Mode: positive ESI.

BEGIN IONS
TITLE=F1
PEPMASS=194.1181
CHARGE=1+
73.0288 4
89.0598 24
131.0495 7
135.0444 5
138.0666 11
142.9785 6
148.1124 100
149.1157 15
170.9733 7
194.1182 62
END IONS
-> Likely formula C11H15NO2 ([M+H]+, ion C11H16NO2+). Likely class: Carboxylic acids and derivatives. (p = 0.97). It comes off at 42 s.
Peaks:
73.0288 C3H5O2+ loss of C8H11N
131.0495 C9H7O+ loss of C2H9NO
135.0444 C8H7O2+ loss of C3H9N
148.1124 C10H14N+ loss of CH2O2
194.1182 C11H16NO2+ (precursor)
Structure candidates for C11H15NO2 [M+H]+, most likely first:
N,N-Dimethyl-phenylalanine, CN(C)C(Cc1ccccc1)C(=O)O (27%)
not listed (73%)

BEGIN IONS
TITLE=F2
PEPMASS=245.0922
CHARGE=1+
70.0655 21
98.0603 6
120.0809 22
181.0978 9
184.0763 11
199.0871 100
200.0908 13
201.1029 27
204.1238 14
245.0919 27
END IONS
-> Likely formula C13H12N2O3 ([M+H]+, ion C13H13N2O3+). (p = 0.71). It comes off at 45 s.
Peaks:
70.0655 C4H8N+ loss of C9H5NO3
98.0603 C5H8NO+ loss of C8H5NO2
120.0809 C8H10N+ loss of C5H3NO3
184.0763 C12H10NO+ loss of CH3NO2
199.0871 C12H11N2O+ loss of CH2O2
201.1029 C12H13N2O+ loss of CO2
245.0919 C13H13N2O3+ (precursor)
Structure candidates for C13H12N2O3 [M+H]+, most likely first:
Brunnein a, CC1=NC(C(=O)O)Cc2c1[nH]c1cc(O)ccc21 (8%)
O=C1OC2(C(=O)Nc3ccccc32)N2CCCC12 (5%)
Harmalinic acid, COc1ccc2c3c([nH]c2c1)C(C(=O)O)=NCC3 (5%)
CC1=NC(C(=O)O)Cc2c[nH]c3c(O)ccc1c23 (3%)
not listed (79%)

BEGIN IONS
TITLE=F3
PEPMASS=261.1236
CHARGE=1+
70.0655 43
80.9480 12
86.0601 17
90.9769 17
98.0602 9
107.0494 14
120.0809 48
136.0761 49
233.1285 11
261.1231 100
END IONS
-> The ion is C14H17N2O3+. Likely class: Carboxylic acids and derivatives. (p = 1.00). It comes off at 77 s.
Peaks:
70.0655 C4H8N+ loss of C10H9NO3
86.0601 C4H8NO+ loss of C10H9NO2
98.0602 C5H8NO+ loss of C9H9NO2
107.0494 C7H7O+ loss of C7H10N2O2
120.0809 C8H10N+ loss of C6H7NO3
136.0761 C8H10NO+ loss of C6H7NO2
233.1285 C13H17N2O2+ loss of CO
261.1231 C14H17N2O3+ (precursor)

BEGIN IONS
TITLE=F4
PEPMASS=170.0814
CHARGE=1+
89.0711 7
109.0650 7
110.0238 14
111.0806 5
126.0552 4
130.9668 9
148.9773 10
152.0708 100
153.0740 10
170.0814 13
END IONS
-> Likely formula C8H11NO3 ([M+H]+, ion C8H12NO3+). (p = 0.90). It comes off at 82 s.
Peaks:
109.0650 C7H9O+ loss of CH3NO2
110.0238 C5H4NO2+ loss of C3H8O
111.0806 C7H11O+ loss of CHNO2
126.0552 C6H8NO2+ loss of C2H4O
152.0708 C8H10NO2+ loss of H2O
170.0814 C8H12NO3+ (precursor)

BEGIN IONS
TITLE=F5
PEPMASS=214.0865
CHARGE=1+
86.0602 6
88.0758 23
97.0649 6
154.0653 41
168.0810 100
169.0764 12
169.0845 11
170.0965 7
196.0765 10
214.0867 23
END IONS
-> Best ion formula, uncertain: C13H12NO2+. (p = 0.55). It comes off at 123 s.
Peaks:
154.0653 C11H8N+ loss of C2H4O2
168.0810 C12H10N+ loss of CH2O2
170.0965 C12H12N+ loss of CO2
196.0765 C13H10NO+ loss of H2O
214.0867 C13H12NO2+ (precursor)

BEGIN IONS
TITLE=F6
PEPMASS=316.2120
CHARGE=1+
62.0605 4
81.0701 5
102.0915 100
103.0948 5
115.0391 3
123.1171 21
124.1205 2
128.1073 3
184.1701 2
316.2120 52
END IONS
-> Likely formula C16H29NO5 ([M+H]+, ion C16H30NO5+). Likely class: Fatty Acyls. (p = 0.92). It comes off at 124 s.
Peaks:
62.0605 C2H8NO+
81.0701 C6H9+
102.0915 C5H12NO+
123.1171 C9H15+ loss of C7H15NO5
316.2120 C16H30NO5+ (precursor)
Structure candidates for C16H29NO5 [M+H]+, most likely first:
COC(=O)CCC(=O)OCCN1C(C)(C)CC(O)CC1(C)C (11%)
CC1(C)CC(OC(=O)CCCC(=O)O)CC(C)(C)N1CCO (in silico) (3%)
COC(=O)CCC(=O)OC1CC(C)(C)N(CCO)C(C)(C)C1 (in silico) (3%)
not listed (83%)

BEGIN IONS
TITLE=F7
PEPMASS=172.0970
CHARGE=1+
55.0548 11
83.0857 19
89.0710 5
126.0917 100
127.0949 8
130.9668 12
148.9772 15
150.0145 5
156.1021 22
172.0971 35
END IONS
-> Likely formula C8H13NO3 ([M+H]+, ion C8H14NO3+). (p = 0.93). It comes off at 126 s.
Peaks:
55.0548 C4H7+ loss of C4H7NO3
83.0857 C6H11+ loss of C2H3NO3
126.0917 C7H12NO+ loss of CH2O2
172.0971 C8H14NO3+ (precursor)

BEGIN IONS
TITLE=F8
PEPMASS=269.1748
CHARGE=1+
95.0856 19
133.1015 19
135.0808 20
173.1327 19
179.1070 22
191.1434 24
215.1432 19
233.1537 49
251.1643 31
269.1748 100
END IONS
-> Likely formula C15H24O4 ([M+H]+, ion C15H25O4+). (p = 0.89). It comes off at 139 s.
Peaks:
95.0856 C7H11+ loss of C8H14O4
133.1015 C10H13+ loss of C5H12O4
135.0808 C9H11O+ loss of C6H14O3
173.1327 C13H17+ loss of C2H8O4
179.1070 C11H15O2+ loss of C4H10O2
191.1434 C13H19O+ loss of C2H6O3
215.1432 C15H19O+ loss of 3 H2O
233.1537 C15H21O2+ loss of 2 H2O
251.1643 C15H23O3+ loss of H2O
269.1748 C15H25O4+ (precursor)
Structure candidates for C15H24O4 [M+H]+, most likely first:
Deoxydihydro-artemisinin, CC1CCC2C(C)C(O)OC3OC4(C)CCC1C32O4 (10%)
CC1CCC2C(C)COC3OC4(C)CCC1C32OO4 (3%)
not listed (87%)

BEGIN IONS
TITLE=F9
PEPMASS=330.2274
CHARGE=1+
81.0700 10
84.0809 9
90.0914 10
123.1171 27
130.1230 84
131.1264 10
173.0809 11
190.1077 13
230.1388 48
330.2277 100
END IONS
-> Likely formula C17H31NO5 ([M+H]+, ion C17H32NO5+). (p = 0.95). It comes off at 140 s.
Peaks:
81.0700 C6H9+
84.0809 C5H10N+
90.0914 C4H12NO+
123.1171 C9H15+
130.1230 C7H16NO+
173.0809 C8H13O4+ loss of C9H19NO
190.1077 C8H16NO4+ loss of C9H16O
230.1388 C11H20NO4+ loss of C6H12O
330.2277 C17H32NO5+ (precursor)

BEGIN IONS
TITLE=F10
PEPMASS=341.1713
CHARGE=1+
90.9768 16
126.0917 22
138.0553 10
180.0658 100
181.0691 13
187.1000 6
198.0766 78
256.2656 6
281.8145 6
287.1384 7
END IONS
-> The ion is C16H25N2O6+. (p = 0.99). It comes off at 151 s.
Peaks:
126.0917 C7H12NO+
138.0553 C7H8NO2+
180.0658 C9H10NO3+ loss of C7H15NO3
198.0766 C9H12NO4+ loss of C7H13NO2

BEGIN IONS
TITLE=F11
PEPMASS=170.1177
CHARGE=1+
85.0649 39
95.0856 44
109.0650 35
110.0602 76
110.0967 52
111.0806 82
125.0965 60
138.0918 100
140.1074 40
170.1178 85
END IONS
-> The ion is C9H16NO2+. Possibly formed in the source. (p = 1.00). It comes off at 153 s.
Peaks:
85.0649 C5H9O+ loss of C4H7NO
95.0856 C7H11+ loss of C2H5NO2
109.0650 C7H9O+ loss of C2H7NO
110.0602 C6H8NO+ loss of C3H8O
110.0967 C7H12N+ loss of C2H4O2
111.0806 C7H11O+ loss of C2H5NO
125.0965 C8H13O+ loss of CH3NO
138.0918 C8H12NO+ loss of CH4O
140.1074 C8H14NO+ loss of CH2O
170.1178 C9H16NO2+ (precursor)

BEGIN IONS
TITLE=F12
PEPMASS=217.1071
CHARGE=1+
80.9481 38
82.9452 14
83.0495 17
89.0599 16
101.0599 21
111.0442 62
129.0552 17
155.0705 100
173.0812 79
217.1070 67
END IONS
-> The ion is C10H17O5+. (p = 0.94). It comes off at 160 s.
Peaks:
83.0495 C5H7O+ loss of C5H10O4
89.0599 C4H9O2+ loss of C6H8O3
101.0599 C5H9O2+ loss of C5H8O3
111.0442 C6H7O2+ loss of C4H10O3
129.0552 C6H9O3+ loss of C4H8O2
155.0705 C8H11O3+ loss of C2H6O2
173.0812 C8H13O4+ loss of C2H4O
217.1070 C10H17O5+ (precursor)

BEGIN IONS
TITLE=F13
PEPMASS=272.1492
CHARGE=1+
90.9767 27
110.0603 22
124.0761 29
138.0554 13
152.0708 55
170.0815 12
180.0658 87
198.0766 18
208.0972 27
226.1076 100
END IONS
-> Likely formula C13H21NO5 ([M+H]+, ion C13H22NO5+). (p = 0.92). It comes off at 161 s.
Peaks:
110.0603 C6H8NO+ loss of C7H14O4
124.0761 C7H10NO+ loss of C6H12O4
138.0554 C7H8NO2+ loss of C6H14O3
152.0708 C8H10NO2+ loss of C5H12O3
170.0815 C8H12NO3+ loss of C5H10O2
198.0766 C9H12NO4+ loss of C4H10O
208.0972 C11H14NO3+ loss of C2H8O2
226.1076 C11H16NO4+ loss of C2H6O

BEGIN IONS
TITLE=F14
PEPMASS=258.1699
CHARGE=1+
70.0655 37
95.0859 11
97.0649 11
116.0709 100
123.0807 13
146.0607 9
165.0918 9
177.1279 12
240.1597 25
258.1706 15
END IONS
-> Likely formula C13H23NO4 ([M+H]+, ion C13H24NO4+). (p = 0.71). It comes off at 174 s.
Peaks:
70.0655 C4H8N+ loss of C9H16O4
95.0859 C7H11+ loss of C6H13NO4
97.0649 C6H9O+ loss of C7H15NO3
116.0709 C5H10NO2+ loss of C8H14O2
123.0807 C8H11O+ loss of C5H13NO3
165.0918 C10H13O2+ loss of C3H11NO2
177.1279 C12H17O+ loss of CH7NO3
240.1597 C13H22NO3+ loss of H2O
258.1706 C13H24NO4+ (precursor)

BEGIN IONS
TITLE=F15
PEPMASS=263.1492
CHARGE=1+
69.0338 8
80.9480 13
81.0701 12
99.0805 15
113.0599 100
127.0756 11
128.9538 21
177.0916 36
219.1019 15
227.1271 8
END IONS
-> The ion is C12H23O6+. (p = 0.98). It comes off at 177 s.
Peaks:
69.0338 C4H5O+ loss of C8H18O5
81.0701 C6H9+ loss of C6H14O6
99.0805 C6H11O+ loss of C6H12O5
113.0599 C6H9O2+ loss of C6H14O4
127.0756 C7H11O2+ loss of C5H12O4
177.0916 C11H13O2+ loss of CH10O4
Structure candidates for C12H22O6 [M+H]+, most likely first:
1,2:5,6-Di-O-isopropylidene-glucitol, CC1(C)OCC(C(O)C(O)C2COC(C)(C)O2)O1 (16%)
C=C(C)C(=O)OCCOCCOCCOCCO (6%)
not listed (78%)

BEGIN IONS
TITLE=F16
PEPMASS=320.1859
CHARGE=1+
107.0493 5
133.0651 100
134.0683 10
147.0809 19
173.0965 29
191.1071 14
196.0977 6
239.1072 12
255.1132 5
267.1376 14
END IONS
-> Likely formula C18H22O4 ([M+NH4]+, ion C18H26NO4+). (p = 0.97). It comes off at 180 s.
Peaks:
107.0493 C7H7O+
133.0651 C9H9O+ loss of C9H17NO3
147.0809 C10H11O+ loss of C8H15NO3
173.0965 C12H13O+ loss of C6H13NO3
191.1071 C12H15O2+ loss of C6H11NO2
196.0977 C10H14NO3+ loss of C8H12O
239.1072 C16H15O2+ loss of C2H11NO2
267.1376 C18H19O2+ loss of 2 H2O + NH3
Structure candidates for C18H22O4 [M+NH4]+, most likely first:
Enterodiol, OCC(Cc1cccc(O)c1)C(CO)Cc1cccc(O)c1 (30%)
1,6-bis(4-hydroxyphenyl)hexane-1,6-diol, Oc1ccc(C(O)CCCCC(O)c2ccc(O)cc2)cc1 (4%)
not listed (66%)

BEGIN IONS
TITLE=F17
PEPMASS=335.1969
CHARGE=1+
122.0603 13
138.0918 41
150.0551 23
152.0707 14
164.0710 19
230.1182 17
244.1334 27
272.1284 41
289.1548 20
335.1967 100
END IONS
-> Likely formula C18H26N2O4 ([M+H]+, ion C18H27N2O4+). (p = 0.83). It comes off at 192 s.
Peaks:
122.0603 C7H8NO+
138.0918 C8H12NO+ loss of C10H15NO3
150.0551 C8H8NO2+ loss of C10H19NO2
152.0707 C8H10NO2+ loss of C10H17NO2
164.0710 C9H10NO2+ loss of C9H17NO2
230.1182 C14H16NO2+ loss of C4H11NO2
244.1334 C15H18NO2+ loss of C3H9NO2
272.1284 C16H18NO3+ loss of C2H9NO
289.1548 C16H21N2O3+ loss of C2H6O
335.1967 C18H27N2O4+ (precursor)

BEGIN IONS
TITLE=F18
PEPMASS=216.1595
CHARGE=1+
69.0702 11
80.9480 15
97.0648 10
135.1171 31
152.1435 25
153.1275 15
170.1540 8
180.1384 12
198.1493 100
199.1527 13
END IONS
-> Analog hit: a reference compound | CCCC(C)CC(CN)CC(=O)O | [M+H]+ | delta +27.9949 | +CO. Ion C11H22NO3+, neutral C11H21NO3. The link is tentative. It comes off at 193 s.
Peaks:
69.0702 C5H9+ loss of C6H13NO3
97.0648 C6H9O+ loss of C5H13NO2
135.1171 C10H15+ loss of CH7NO3
152.1435 C10H18N+ loss of CH2O2 + H2O
153.1275 C10H17O+ loss of CH5NO2
170.1540 C10H20NO+ loss of CH2O2
180.1384 C11H18NO+ loss of 2 H2O
198.1493 C11H20NO2+ loss of H2O

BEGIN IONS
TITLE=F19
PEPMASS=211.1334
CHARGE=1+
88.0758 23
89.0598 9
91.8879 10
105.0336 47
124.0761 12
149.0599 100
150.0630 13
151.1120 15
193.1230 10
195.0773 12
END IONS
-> Likely formula C12H18O3 ([M+H]+, ion C12H19O3+). (p = 0.92). It comes off at 197 s.
Peaks:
105.0336 C7H5O+ loss of C5H14O2
149.0599 C9H9O2+ loss of C3H10O
151.1120 C10H15O+ loss of C2H4O2
193.1230 C12H17O2+ loss of H2O

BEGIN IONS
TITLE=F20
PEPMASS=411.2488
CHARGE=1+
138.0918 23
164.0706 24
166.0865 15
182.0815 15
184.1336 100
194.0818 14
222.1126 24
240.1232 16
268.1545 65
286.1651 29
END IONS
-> Best ion formula, uncertain: C21H35N2O6+. (p = 0.59). It comes off at 206 s.
Peaks:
138.0918 C8H12NO+
164.0706 C9H10NO2+
166.0865 C9H12NO2+
182.0815 C9H12NO3+
184.1336 C10H18NO2+
194.0818 C10H12NO3+
222.1126 C12H16NO3+ loss of C9H19NO3
240.1232 C12H18NO4+ loss of C9H17NO2
268.1545 C14H22NO4+ loss of C7H13NO2
286.1651 C14H24NO5+ loss of C7H11NO

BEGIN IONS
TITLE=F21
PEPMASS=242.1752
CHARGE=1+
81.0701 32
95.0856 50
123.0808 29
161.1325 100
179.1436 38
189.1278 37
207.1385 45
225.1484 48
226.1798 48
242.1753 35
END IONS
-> The ion is C13H24NO3+. (p = 1.00). It comes off at 207 s.
Peaks:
81.0701 C6H9+ loss of C7H15NO3
95.0856 C7H11+ loss of C6H13NO3
123.0808 C8H11O+ loss of C5H13NO2
161.1325 C12H17+ loss of CH7NO3
179.1436 C12H19O+ loss of CH5NO2
189.1278 C13H17O+ loss of 2 H2O + NH3
207.1385 C13H19O2+ loss of H2O + NH3
225.1484 C13H21O3+ loss of NH3
242.1753 C13H24NO3+ (precursor)

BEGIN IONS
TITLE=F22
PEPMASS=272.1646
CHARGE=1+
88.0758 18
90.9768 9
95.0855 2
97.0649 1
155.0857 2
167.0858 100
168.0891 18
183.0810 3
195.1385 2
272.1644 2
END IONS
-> [M+H]+ of C17H21NO2: Diphenhydramine-N-oxide, C[N+](C)([O-])CCOC(c1ccccc1)c1ccccc1. Likely class: Benzene and substituted derivatives. (p = 0.92). It comes off at 211 s.
Peaks:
88.0758 C4H10NO+ (*CC[N+](C)(C)[O-])
167.0858 C13H11+ (*C(c1ccccc1)c1ccccc1)
272.1644 C17H22NO2+ (precursor)
Structure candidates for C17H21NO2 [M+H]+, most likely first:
Diphenhydramine-N-oxide, C[N+](C)([O-])CCOC(c1ccccc1)c1ccccc1 (92%)
not listed (8%)

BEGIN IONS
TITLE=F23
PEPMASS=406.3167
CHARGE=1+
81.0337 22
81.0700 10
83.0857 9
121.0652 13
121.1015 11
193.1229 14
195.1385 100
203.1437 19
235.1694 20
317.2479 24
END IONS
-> Likely formula C21H40O6 ([M+NH4]+, ion C21H44NO6+). (p = 0.91). It comes off at 217 s.
Peaks:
81.0337 C5H5O+
81.0700 C6H9+
83.0857 C6H11+
121.0652 C8H9O+
121.1015 C9H13+
193.1229 C12H17O2+
195.1385 C12H19O2+
203.1437 C14H19O+
317.2479 C21H33O2+ loss of H11NO4

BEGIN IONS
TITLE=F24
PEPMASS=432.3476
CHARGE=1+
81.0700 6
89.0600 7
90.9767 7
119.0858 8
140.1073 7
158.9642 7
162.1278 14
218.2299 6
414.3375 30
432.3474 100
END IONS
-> The ion is C27H46NO3+. (p = 0.99). It comes off at 221 s.
Peaks:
81.0700 C6H9+
119.0858 C9H11+
140.1073 C8H14NO+
162.1278 C11H16N+
414.3375 C27H44NO2+ loss of H2O
432.3474 C27H46NO3+ (precursor)

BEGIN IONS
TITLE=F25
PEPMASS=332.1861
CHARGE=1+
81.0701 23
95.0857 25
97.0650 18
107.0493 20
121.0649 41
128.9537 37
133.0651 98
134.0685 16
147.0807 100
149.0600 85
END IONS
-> Likely formula C19H22O4 ([M+NH4]+, ion C19H26NO4+). Likely class: Diarylheptanoids. (p = 0.94). It comes off at 223 s.
Peaks:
81.0701 C6H9+
95.0857 C7H11+
97.0650 C6H9O+
107.0493 C7H7O+
121.0649 C8H9O+
133.0651 C9H9O+ loss of C10H17NO3
147.0807 C10H11O+ loss of C9H15NO3
149.0600 C9H9O2+ loss of C10H17NO2

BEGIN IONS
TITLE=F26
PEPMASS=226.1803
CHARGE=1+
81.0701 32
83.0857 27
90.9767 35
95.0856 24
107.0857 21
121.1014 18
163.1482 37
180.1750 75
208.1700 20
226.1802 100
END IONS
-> The ion is C13H24NO2+. (p = 1.00). It comes off at 227 s.
Peaks:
81.0701 C6H9+ loss of C7H15NO2
83.0857 C6H11+ loss of C7H13NO2
95.0856 C7H11+ loss of C6H13NO2
107.0857 C8H11+ loss of C5H13NO2
121.1014 C9H13+ loss of C4H11NO2
163.1482 C12H19+ loss of CH5NO2
180.1750 C12H22N+ loss of CH2O2
208.1700 C13H22NO+ loss of H2O
226.1802 C13H24NO2+ (precursor)
Structure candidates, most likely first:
13-amino-13-oxotridecanoic acid, NC(=O)CCCCCCCCCCCC(=O)O as [M+H-H2O]+ (in silico) (9%)
azacyclotetradecane-2,14-dione, O=C1CCCCCCCCCCCC(=O)N1 as [M+H]+ (3%)
12-(methylamino)-12-oxododecanoic acid, CNC(=O)CCCCCCCCCCC(=O)O as [M+H-H2O]+ (3%)
not listed (85%)

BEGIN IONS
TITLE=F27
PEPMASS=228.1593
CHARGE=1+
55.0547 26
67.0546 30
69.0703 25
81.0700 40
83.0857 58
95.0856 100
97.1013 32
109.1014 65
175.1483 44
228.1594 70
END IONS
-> The ion is C12H22NO3+. (p = 1.00). It comes off at 234 s.
Peaks:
55.0547 C4H7+ loss of C8H15NO3
67.0546 C5H7+ loss of C7H15NO3
69.0703 C5H9+ loss of C7H13NO3
81.0700 C6H9+ loss of C6H13NO3
83.0857 C6H11+ loss of C6H11NO3
95.0856 C7H11+ loss of C5H11NO3
97.1013 C7H13+ loss of C5H9NO3
109.1014 C8H13+ loss of C4H9NO3
228.1594 C12H22NO3+ (precursor)

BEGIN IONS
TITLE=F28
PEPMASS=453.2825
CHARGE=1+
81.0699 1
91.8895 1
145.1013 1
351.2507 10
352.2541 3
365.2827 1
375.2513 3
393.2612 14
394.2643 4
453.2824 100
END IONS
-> Likely formula C23H42O7 ([M+Na]+, ion C23H42NaO7+). (p = 0.94). It comes off at 236 s.
Peaks:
81.0699 C6H9+
145.1013 C11H13+
351.2507 C19H36NaO4+ loss of C4H6O3
375.2513 C21H36NaO4+ loss of C2H6O3
393.2612 C21H38NaO5+ loss of C2H4O2
453.2824 C23H42NaO7+ (precursor)

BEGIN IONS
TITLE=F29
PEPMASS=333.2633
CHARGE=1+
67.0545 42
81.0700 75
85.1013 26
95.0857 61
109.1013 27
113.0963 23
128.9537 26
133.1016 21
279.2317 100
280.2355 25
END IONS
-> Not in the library, but it fragments like FA 18:1;O2 offset by +18.0106 = +H2O. Ion formula C18H37O5+. The link is tentative. It comes off at 239 s.
Peaks:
67.0545 C5H7+
81.0700 C6H9+
85.1013 C6H13+
95.0857 C7H11+
109.1013 C8H13+
113.0963 C7H13O+
133.1016 C10H13+
279.2317 C18H31O2+ loss of 3 H2O

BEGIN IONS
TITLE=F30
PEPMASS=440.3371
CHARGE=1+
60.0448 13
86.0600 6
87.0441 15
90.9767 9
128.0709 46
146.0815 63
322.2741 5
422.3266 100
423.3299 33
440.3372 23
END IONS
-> The ion is C25H46NO5+. (p = 0.97). It comes off at 258 s.
Peaks:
60.0448 C2H6NO+
86.0600 C4H8NO+
87.0441 C4H7O2+
128.0709 C6H10NO2+
146.0815 C6H12NO3+
322.2741 C20H36NO2+ loss of C5H10O3
422.3266 C25H44NO4+ loss of H2O
440.3372 C25H46NO5+ (precursor)

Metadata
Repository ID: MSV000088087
